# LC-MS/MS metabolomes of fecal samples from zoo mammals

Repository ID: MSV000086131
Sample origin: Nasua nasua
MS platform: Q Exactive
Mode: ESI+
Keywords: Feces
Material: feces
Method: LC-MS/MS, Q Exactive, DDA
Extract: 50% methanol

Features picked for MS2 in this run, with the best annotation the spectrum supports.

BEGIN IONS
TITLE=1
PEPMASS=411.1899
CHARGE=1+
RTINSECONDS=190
70.0653 4 C4H8N+
86.0963 7 C5H12N+
104.0528 7
120.0808 12 C8H10N+
130.0499 7 C5H8NO3+
164.1069 8 C10H14NO+
200.1283 5 C10H18NO3+
357.1802 14 C20H25N2O4+ loss of C3H2O
393.1804 5 C23H25N2O4+ loss of H2O
394.1882 100 C23H26N2O4+•
411.1918 8 C23H27N2O5+ (precursor)
END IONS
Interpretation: Likely formula C23H26N2O5 ([M+H]+, ion C23H27N2O5+). (p = 0.99).
Chance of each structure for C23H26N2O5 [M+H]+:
  Brucine N-oxide, COc1cc2c(cc1OC)C13CC[N+]4([O-])CC5=CCOC6CC(=O)N2C1C6C5CC34 (45%)
  isobrucine N-oxide, COc1cc2c(cc1OC)C13CC[N+]4([O-])CC(=CCO)C(CC14)C1=CCC(=O)N2C13 (18%)
  COc1cc2c(cc1OC)[N+]1([O-])C(=O)CC3OCC=C4CN5CCC26C5CC4C3C61 (6%)
  not listed (31%)

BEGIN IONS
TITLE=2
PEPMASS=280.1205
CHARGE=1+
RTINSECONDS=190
74.0059 7 C2H4NS+
88.0392 4 C3H6NO2+ loss of C8H16O3S
95.0854 19 C7H11+ loss of C4H11NO5S
113.0960 4 C7H13O+ loss of C4H9NO4S
120.0113 100 C3H6NO2S+ loss of C8H16O3
120.0807 12 C8H10N+ loss of C3H12O5S
123.0803 6 C8H11O+ loss of C3H11NO4S
127.0575 4 C7H11S+ loss of C4H11NO5
132.0113 4
141.0909 5 C8H13O2+ loss of C3H9NO3S
163.0059 4
198.0946 5 C10H16NOS+ loss of CH6O4
199.0785 4
216.1051 16 C10H18NO2S+ loss of CH2O2 + H2O
217.0891 7 C10H17O3S+ loss of CH5NO2
244.0999 21 C11H18NO3S+ loss of 2 H2O
245.0836 4
262.1107 7 C11H20NO4S+ loss of H2O
263.0943 5 C11H19O5S+ loss of NH3
END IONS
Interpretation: Likely formula C11H21NO5S ([M+H]+, ion C11H22NO5S+). (p = 0.99).
Chance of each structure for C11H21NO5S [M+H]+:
  CCCCCC(O)C(SCC(N)C(=O)O)C(=O)O (in silico) (15%)
  not listed (85%)

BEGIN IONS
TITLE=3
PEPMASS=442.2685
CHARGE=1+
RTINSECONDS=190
72.0808 38 C4H10N+
86.0964 5 C5H12N+
107.0490 3
120.0806 4
205.1334 14 C12H17N2O+
206.1174 100 C12H16NO2+
220.1329 10 C13H18NO2+
223.1441 6 C12H19N2O2+
276.2066 9 C16H26N3O+ loss of C9H10O3
277.1904 11 C16H25N2O2+ loss of C9H11NO2
294.2171 9 C16H28N3O2+ loss of C9H8O2
425.2426 9 C25H33N2O4+ loss of NH3
442.2694 26 C25H36N3O4+ (precursor)
END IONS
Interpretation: Likely formula C25H35N3O4 ([M+H]+, ion C25H36N3O4+). Likely class: Phenols. (p = 0.95).
Chance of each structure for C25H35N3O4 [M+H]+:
  NCCCCN(CCCNC(=O)CCc1ccc(O)cc1)C(=O)CCc1ccc(O)cc1 (in silico) (17%)
  O=C(CCc1ccc(O)cc1)NCCCCNCCCNC(=O)CCc1ccc(O)cc1 (in silico) (3%)
  not listed (80%)

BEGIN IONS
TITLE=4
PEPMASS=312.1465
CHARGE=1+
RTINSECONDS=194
67.0543 5 C5H7+
81.0699 7 C6H9+
93.0700 4
105.0700 3
107.0853 7 C8H11+
108.0113 3
109.1012 20 C8H13+
123.1168 6 C9H15+ loss of C3H11NO6S
126.0219 100 C2H8NO3S+ loss of C10H18O3
133.1012 32 C10H13+ loss of C2H13NO6S
141.1273 24 C9H17O+ loss of C3H9NO5S
151.1116 13 C10H15O+ loss of C2H11NO5S
169.1222 20 C10H17O2+ loss of C2H9NO4S
192.0322 4
276.1263 8 C12H22NO4S+ loss of 2 H2O
312.1429 4
END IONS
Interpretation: Likely formula C12H25NO6S ([M+H]+, ion C12H26NO6S+). (p = 0.97)

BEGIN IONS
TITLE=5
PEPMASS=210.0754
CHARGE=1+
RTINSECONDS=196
89.0232 7 C3H5O3+ loss of C7H7NO
94.0650 100 C6H8N+ loss of C4H4O4
99.0076 10 C4H3O3+ loss of C6H9NO
120.0443 48 C7H6NO+ loss of C3H6O3
123.0231 4
135.0231 12
146.0599 40 C9H8NO+ loss of CH2O2 + H2O
150.0549 19 C8H8NO2+ loss of C2H4O2
153.0336 4
164.0704 17 C9H10NO2+ loss of CH2O2
173.0387 5
174.0549 38 C10H8NO2+ loss of 2 H2O
192.0653 25 C10H10NO3+ loss of H2O
END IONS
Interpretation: Likely formula C10H11NO4 ([M+H]+, ion C10H12NO4+). (p = 1.00).
Chance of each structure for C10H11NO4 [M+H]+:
  4-anilino-3-hydroxy-4-oxobutanoic acid, O=C(O)CC(O)C(=O)Nc1ccccc1 (23%)
  Nc1ccccc1C(=O)CC(O)C(=O)O (in silico) (12%)
  not listed (65%)

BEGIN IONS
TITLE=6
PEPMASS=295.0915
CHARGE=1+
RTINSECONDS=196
70.0289 9 C3H4NO+
72.0809 3
88.0393 55 C3H6NO2+
94.0651 50 C6H8N+
104.0341 19 C3H6NO3+ loss of C10H9NO3
109.1014 3
120.0443 5 C7H6NO+ loss of C6H9NO5
120.0807 3
123.1169 5
126.0219 7
130.0500 4 C5H8NO3+ loss of C8H7NO3
146.0600 100 C9H8NO+ loss of C4H7NO5
150.0551 7 C8H8NO2+ loss of C5H7NO4
151.1112 4
156.0291 13
174.0397 27 C6H8NO5+ loss of C7H7NO
174.0551 65 C10H8NO2+ loss of C3H7NO4
192.0653 13 C10H10NO3+ loss of C3H5NO3
202.0345 11 C7H8NO6+ loss of C6H7N
END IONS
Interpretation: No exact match. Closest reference: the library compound, CC(=O)NC(CC(=O)c1ccccc1N)C(=O)O ([M+H]+ 251.1026), shifted by +43.9898 (+CO2). Formula C13H14N2O6, [M+H]+. Suggests a carboxyl group added. The scaffold is a hypothesis.

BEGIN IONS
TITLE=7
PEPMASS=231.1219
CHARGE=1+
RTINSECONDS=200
55.0546 10 C4H7+ loss of C7H12O5
57.0338 11 C3H5O+ loss of C8H14O4
69.0699 10 C5H9+ loss of C6H10O5
83.0855 100 C6H11+ loss of C5H8O5
93.0699 6 C7H9+ loss of C4H10O5
95.0856 6 C7H11+ loss of C4H8O5
97.0646 3
105.9629 4
111.0805 62 C7H11O+ loss of C4H8O4
121.0648 5 C8H9O+ loss of C3H10O4
129.0910 14 C7H13O2+ loss of C4H6O3
139.0756 12 C8H11O2+ loss of C3H8O3
149.0123 4
157.0859 42 C8H13O3+ loss of C3H6O2
175.0965 76 C8H15O4+ loss of C3H4O
213.1117 27 C11H17O4+ loss of H2O
231.1223 36 C11H19O5+ (precursor)
END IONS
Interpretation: The ion is C11H19O5+. (p = 0.99).
Chance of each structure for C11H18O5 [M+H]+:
  8-(oxiran-2-ylmethoxy)-8-oxooctanoic acid, O=C(O)CCCCCCC(=O)OCC1CO1 (24%)
  O=C1CCCCCCC(=O)OC(CO)CO1 (in silico) (3%)
  not listed (73%)

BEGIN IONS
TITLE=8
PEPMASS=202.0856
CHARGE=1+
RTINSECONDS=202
133.0346 4
160.0757 100 C10H10NO+ loss of C2H2O
161.0294 26
170.0601 7 C11H8NO+ loss of CH4O
202.0861 19 C12H12NO2+ (precursor)
END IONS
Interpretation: The ion is C12H12NO2+. Likely class: Indoles and derivatives. (p = 1.00)

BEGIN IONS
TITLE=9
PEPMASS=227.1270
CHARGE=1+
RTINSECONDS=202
67.0544 8 C5H7+ loss of C7H12O4
71.0491 10 C4H7O+ loss of C8H12O3
85.0648 100 C5H9O+ loss of C7H10O3
93.0700 8 C7H9+ loss of C5H10O4
99.0805 6
107.0855 9
111.0440 11 C6H7O2+ loss of C6H12O2
119.0856 13 C9H11+ loss of C3H8O4
121.0646 9
121.1010 11
125.0597 7 C7H9O2+ loss of C5H10O2
131.0855 39 C10H11+ loss of C2H8O4
135.1171 7
143.9193 6
145.1012 20 C11H13+ loss of CH6O4
149.0961 47 C10H13O+ loss of C2H6O3
153.0545 5
153.0910 39
162.9889 6
163.1115 26 C11H15O+ loss of CH2O2 + H2O
165.0911 8 C10H13O2+ loss of C2H6O2
167.0704 6
167.1067 40 C10H15O2+ loss of C2H4O2
173.0963 5 C12H13O+ loss of 3 H2O
191.1065 70 C12H15O2+ loss of 2 H2O
209.1170 65 C12H17O3+ loss of H2O
227.1260 21 C12H19O4+ (precursor)
END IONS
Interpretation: Tentative: 12-hydroxyjasmonic acid (C12H18O4, [M+H]+), O=C(O)CC1CCC(=O)C1CC=CCCO, or a close isomer.

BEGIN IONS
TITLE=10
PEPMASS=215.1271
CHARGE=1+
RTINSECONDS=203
57.0338 3
95.0854 8 C7H11+ loss of C4H8O4
97.0647 100 C6H9O+ loss of C5H10O3
123.0803 30 C8H11O+ loss of C3H8O3
129.0546 5 C6H9O3+ loss of C5H10O
141.0908 12 C8H13O2+ loss of C3H6O2
215.1274 30 C11H19O4+ (precursor)
END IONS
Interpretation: Likely formula C11H18O4 ([M+H]+, ion C11H19O4+). (p = 0.73)

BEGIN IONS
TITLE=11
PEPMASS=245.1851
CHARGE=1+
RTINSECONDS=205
55.0545 5 C4H7+ loss of C8H18N2O3
72.0808 100 C4H10N+ loss of C8H15NO3
86.0963 27 C5H12N+ loss of C7H13NO3
121.1013 7 C9H13+ loss of C3H12N2O3
139.1118 4 C9H15O+ loss of C3H10N2O2
146.1175 67 C7H16NO2+ loss of C5H9NO
163.1120 5 C11H15O+ loss of CH10N2O2
227.1275 3
END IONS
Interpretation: Likely formula C12H24N2O3 ([M+H]+, ion C12H25N2O3+). (p = 0.97).
Chance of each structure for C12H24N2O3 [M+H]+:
  COC(=O)C(CC(C)C)NC(=O)C(N)C(C)C (11%)
  not listed (89%)

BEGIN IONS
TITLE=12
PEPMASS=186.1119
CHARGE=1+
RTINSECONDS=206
72.0445 8 C3H6NO+ loss of C6H10O2
73.0647 4 C4H9O+ loss of C5H7NO2
84.0445 3
84.0807 7 C5H10N+ loss of C4H6O3
84.9597 5
86.0963 8 C5H12N+ loss of C4H4O3
112.1118 4
122.0964 4 C8H12N+ loss of CH2O2 + H2O
140.1069 100 C8H14NO+ loss of CH2O2
145.0074 6
162.9891 4
163.0181 20
186.1124 55 C9H16NO3+ (precursor)
END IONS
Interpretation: Likely formula C9H15NO3 ([M+H]+, ion C9H16NO3+). (p = 0.88)

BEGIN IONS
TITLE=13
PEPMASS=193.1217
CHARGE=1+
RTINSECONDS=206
67.0543 7 C5H7+ loss of C7H10O2
71.0492 4
79.0542 4
81.0698 5 C6H9+ loss of C6H8O2
91.0541 20 C7H7+ loss of C5H10O2
93.0699 7 C7H9+ loss of C5H8O2
105.0698 10 C8H9+ loss of C4H8O2
107.0854 5 C8H11+ loss of C4H6O2
107.9598 29
119.0854 8 C9H11+ loss of C3H6O2
128.0192 6
131.0854 11 C10H11+ loss of C2H6O2
133.0648 10 C9H9O+ loss of C3H8O
133.1011 100 C10H13+ loss of C2H4O2
147.0804 3
147.1167 23 C11H15+ loss of CH2O2
149.0960 17 C10H13O+ loss of C2H4O
151.1114 4 C10H15O+ loss of C2H2O
151.9496 11
157.1011 3
169.9602 5
175.1116 46 C12H15O+ loss of H2O
193.1222 39 C12H17O2+ (precursor)
END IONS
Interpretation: The ion is C12H17O2+. (p = 1.00)

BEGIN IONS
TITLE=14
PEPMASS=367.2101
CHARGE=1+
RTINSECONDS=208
93.0699 15 C7H9+
95.0855 15 C7H11+
109.1011 24 C8H13+
119.0855 27 C9H11+
120.0808 8
121.1010 8 C9H13+
126.0220 8
133.1009 16 C10H13+
137.0961 28 C9H13O+
149.0962 10 C10H13O+
195.1013 29 C11H15O3+ loss of C9H16O3
199.1476 13 C15H19+ loss of C5H12O6
207.1126 17
239.1790 19 C18H23+ loss of C2H8O6
245.1540 9 C16H21O2+ loss of C4H10O4
249.1634 17 C19H21+ loss of CH10O6
257.1898 15 C18H25O+ loss of C2H6O5
261.1491 12 C16H21O3+ loss of C4H10O3
263.1636 8 C16H23O3+ loss of C4H8O3
266.0595 13
267.1742 82 C19H23O+ loss of CH8O5
285.1846 98 C19H25O2+ loss of CH6O4
295.1694 11 C20H23O2+ loss of H8O4
303.1949 18 C19H27O3+ loss of CH2O2 + H2O
313.1793 45 C20H25O3+ loss of 3 H2O
331.1899 58 C20H27O4+ loss of 2 H2O
349.2008 100 C20H29O5+ loss of H2O
367.2112 38 C20H31O6+ (precursor)
END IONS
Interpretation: The ion is C20H31O6+. (p = 1.00)

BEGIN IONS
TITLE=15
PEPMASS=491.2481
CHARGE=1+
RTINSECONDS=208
70.0288 7 C3H4NO+
70.0652 83 C4H8N+
86.0963 14 C5H12N+
120.0807 15 C8H10N+
145.0607 63 C5H9N2O3+
175.1117 3
183.1487 5 C10H19N2O+
213.0876 4 C9H13N2O4+
217.0963 7 C12H13N2O2+
229.1544 100 C11H21N2O3+
235.1071 5 C12H15N2O3+
END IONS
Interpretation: The ion is C24H35N4O7+. (p = 1.00)

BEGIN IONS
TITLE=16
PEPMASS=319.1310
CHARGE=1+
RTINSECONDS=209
85.0283 8 C4H5O2+
86.0964 20 C5H12N+
97.0106 5 C5H5S+
99.0805 5 C6H11O+
102.0551 4 C4H8NO2+
114.0372 4 C5H8NS+
132.1016 14 C6H14NO2+ loss of C7H9NO3S
142.0321 100 C6H8NOS+ loss of C7H15NO4
160.0427 38 C6H10NO2S+ loss of C7H13NO3
170.0269 59 C7H8NO2S+ loss of C6H15NO3
172.0790 15 C8H14NOS+ loss of C5H9NO4
187.0537 8 C7H11N2O2S+ loss of C6H12O3
235.1099 4
255.1156 42 C12H19N2O2S+ loss of CH2O2 + H2O
273.1260 14 C12H21N2O3S+ loss of CH2O2
319.1320 7 C13H23N2O5S+ (precursor)
END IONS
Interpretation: Best formula C13H22N2O5S as [M+H]+; not identified further.

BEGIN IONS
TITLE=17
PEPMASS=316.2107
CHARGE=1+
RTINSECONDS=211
60.0810 9 C3H10N+
81.0699 20 C6H9+
85.0285 4 C4H5O2+
99.0804 100 C6H11O+
121.1013 5 C9H13+ loss of C7H17NO5
170.0600 5
173.1173 8 C9H17O3+ loss of C7H13NO2
251.1795 4
257.1386 8 C13H21O5+ loss of C3H9N
316.2119 49 C16H30NO5+ (precursor)
END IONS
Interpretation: The ion is C16H30NO5+. (p = 0.99)

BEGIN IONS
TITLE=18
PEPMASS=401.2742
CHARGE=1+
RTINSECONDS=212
72.0808 12 C4H10N+
86.0964 100 C5H12N+
129.1021 23 C6H13N2O+
132.1019 5 C6H14NO2+
143.1174 3
157.0971 15 C7H13N2O2+
199.1806 4 C11H23N2O+
236.1285 4
245.1856 13 C12H25N2O3+ loss of C7H12N2O2
253.1537 4
END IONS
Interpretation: Likely formula C19H36N4O5 ([M+H]+, ion C19H37N4O5+). (p = 0.90)

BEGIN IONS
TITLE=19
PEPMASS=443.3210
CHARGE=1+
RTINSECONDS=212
70.0652 10 C4H8N+
72.0808 50 C4H10N+
86.0964 100 C5H12N+
185.1651 19 C10H21N2O+
199.1803 63 C11H23N2O+
213.1597 16 C11H21N2O2+
217.1545 24 C10H21N2O3+
227.1753 39 C12H23N2O2+
231.1699 6 C11H23N2O3+
402.1258 7
END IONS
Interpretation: Likely formula C22H42N4O5 ([M+H]+, ion C22H43N4O5+). Likely class: Polypeptides. (p = 0.99).
Chance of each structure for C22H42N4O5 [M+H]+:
  CCC(C)C(N)C(=O)NC(C(=O)NC(C(=O)NC(C(=O)O)C(C)C)C(C)C)C(C)CC (20%)
  CCC(C)C(NC(=O)C(N)CC(C)C)C(=O)NC(C(=O)NC(C(=O)O)C(C)C)C(C)C (in silico) (7%)
  CCC(C)C(N)C(=O)NC(CC(C)C)C(=O)NC(C(=O)NC(C(=O)O)C(C)C)C(C)C (in silico) (4%)
  not listed (69%)

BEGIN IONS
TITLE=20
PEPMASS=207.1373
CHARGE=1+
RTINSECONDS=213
67.0544 14 C5H7+ loss of C8H12O2
84.9597 71
85.0647 18 C5H9O+ loss of C8H10O
93.0699 6 C7H9+ loss of C6H10O2
95.0855 100 C7H11+ loss of C6H8O2
102.9702 7
105.0699 10 C8H9+ loss of C5H10O2
107.0854 16 C8H11+ loss of C5H8O2
113.0596 10 C6H9O2+ loss of C7H10
119.0855 21 C9H11+ loss of C4H8O2
121.1010 15 C9H13+ loss of C4H6O2
123.0804 87 C8H11O+ loss of C5H8O
123.1167 7 C9H15+ loss of C4H4O2
123.9546 9
125.9539 11
125.9862 26
135.1167 10 C10H15+ loss of C3H4O2
137.0961 8 C9H13O+ loss of C4H6O
143.9966 21
147.0802 22 C10H11O+ loss of C3H8O
147.1166 21 C11H15+ loss of C2H4O2
149.0961 46 C10H13O+ loss of C3H6O
151.1475 10 C11H19+ loss of C2O2
161.1326 30 C12H17+ loss of CH2O2
163.1115 7 C11H15O+ loss of C2H4O
165.1273 18 C11H17O+ loss of C2H2O
189.1270 27 C13H17O+ loss of H2O
207.1378 42 C13H19O2+ (precursor)
END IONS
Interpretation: The ion is C13H19O2+. (p = 0.98)

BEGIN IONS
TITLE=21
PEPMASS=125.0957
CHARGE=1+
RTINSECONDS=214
55.0182 11 C3H3O+ loss of C5H10
55.0546 59 C4H7+ loss of C4H6O
57.0338 3 C3H5O+ loss of C5H8
60.9579 2
65.0388 12 C5H5+ loss of C3H8O
67.0544 12 C5H7+ loss of C3H6O
69.0336 6 C4H5O+ loss of C4H8
69.0699 15 C5H9+ loss of C3H4O
79.0542 22 C6H7+ loss of C2H6O
81.0143 6
81.0699 31 C6H9+ loss of C2H4O
83.0491 11 C5H7O+ loss of C3H6
83.0853 7 C6H11+ loss of C2H2O
90.0194 5
93.0336 7
97.0649 5 C6H9O+ loss of C2H4
97.1012 35 C7H13+ loss of CO
102.0222 4
107.0855 21 C8H11+ loss of H2O
111.0440 29
125.0961 100 C8H13O+ (precursor)
END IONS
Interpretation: The ion is C8H13O+. (p = 1.00)

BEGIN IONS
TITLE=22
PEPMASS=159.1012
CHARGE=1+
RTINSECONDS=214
56.9651 4
58.0654 7
72.0444 4
81.0698 5 C6H9+ loss of C2H6O3
95.0308 8
95.0855 9 C7H11+ loss of CH2O2 + H2O
97.0648 100 C6H9O+ loss of C2H6O2
104.0361 50
106.9919 4
113.0415 45
115.0865 4
116.0461 10
117.9594 11
123.0802 9 C8H11O+ loss of 2 H2O
125.0024 9
125.0515 8
127.0521 18
135.0228 5
135.9700 4
136.0575 5
141.0909 63 C8H13O2+ loss of H2O
159.1004 4 C8H15O3+ (precursor)
END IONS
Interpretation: Likely formula C8H14O3 ([M+H]+, ion C8H15O3+). (p = 0.93)
